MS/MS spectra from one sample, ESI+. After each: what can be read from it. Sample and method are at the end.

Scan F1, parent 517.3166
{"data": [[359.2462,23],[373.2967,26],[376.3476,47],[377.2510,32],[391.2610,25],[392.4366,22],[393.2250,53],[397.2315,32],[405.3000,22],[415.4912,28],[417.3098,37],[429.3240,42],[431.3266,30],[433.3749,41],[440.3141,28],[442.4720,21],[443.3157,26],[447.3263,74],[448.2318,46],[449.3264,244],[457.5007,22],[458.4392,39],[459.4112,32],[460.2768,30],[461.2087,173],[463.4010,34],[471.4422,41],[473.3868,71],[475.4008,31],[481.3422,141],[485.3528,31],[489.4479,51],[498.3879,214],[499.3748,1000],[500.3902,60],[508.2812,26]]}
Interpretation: No confident match or formula. tR 9.9 min.

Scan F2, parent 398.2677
{"data": [[200.0702,230,"C12H10NO2+"],[214.0859,9],[240.1020,7],[308.2941,7],[380.2579,325,"C25H34NO2+ loss of H2O"],[398.2683,1000,"C25H36NO3+ (precursor)"]]}
Interpretation: C25H36NO3+; most likely C25H35NO3 as [M+H]+. No structure assigned. Confidence 0.98. tR 9.7 min.

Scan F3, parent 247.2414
{"data": [[93.0694,24,"C7H9+"],[95.0850,43,"C7H11+"],[97.1006,9,"C7H13+"],[107.0851,38,"C8H11+"],[109.1008,34,"C8H13+"],[121.1008,98,"C9H13+"],[123.1164,20,"C9H15+"],[135.1165,170,"C10H15+"],[137.1322,13,"C10H17+"],[149.1321,134,"C11H17+ loss of C7H14"],[151.1477,19,"C11H19+ loss of C7H12"],[163.1478,86,"C12H19+ loss of C6H12"],[165.1634,24,"C12H21+ loss of C6H10"],[177.1634,57,"C13H21+ loss of C5H10"],[179.1791,9,"C13H23+ loss of C5H8"],[191.1791,44,"C14H23+ loss of C4H8"],[205.1947,20,"C15H25+ loss of C3H6"],[219.2102,6],[247.2413,1000,"C18H31+ (precursor)"]]}
Interpretation: The ion is C18H31+. Confidence 1.00. tR 9.8 min.

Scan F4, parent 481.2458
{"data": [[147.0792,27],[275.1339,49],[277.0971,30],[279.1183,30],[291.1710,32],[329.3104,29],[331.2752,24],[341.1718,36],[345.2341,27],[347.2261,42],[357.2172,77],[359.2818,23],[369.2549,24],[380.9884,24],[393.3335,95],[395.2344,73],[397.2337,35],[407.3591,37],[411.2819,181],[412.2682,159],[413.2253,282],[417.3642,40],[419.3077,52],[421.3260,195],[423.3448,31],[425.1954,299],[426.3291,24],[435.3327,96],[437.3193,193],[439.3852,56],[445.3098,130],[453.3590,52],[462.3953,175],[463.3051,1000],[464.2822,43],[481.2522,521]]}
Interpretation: Unknown. tR 9.9 min.

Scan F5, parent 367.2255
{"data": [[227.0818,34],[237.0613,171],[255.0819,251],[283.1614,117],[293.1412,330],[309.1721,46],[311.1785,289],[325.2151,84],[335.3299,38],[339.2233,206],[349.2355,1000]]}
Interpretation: Unknown. tR 9.8 min.

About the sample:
Source given for the study: soil microbial community
Acquired on: LTQ Orbitrap Velos Pro
Material: arid grassland soil
Method: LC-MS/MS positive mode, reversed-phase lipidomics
Time: 30 min after wet-up
Treatment: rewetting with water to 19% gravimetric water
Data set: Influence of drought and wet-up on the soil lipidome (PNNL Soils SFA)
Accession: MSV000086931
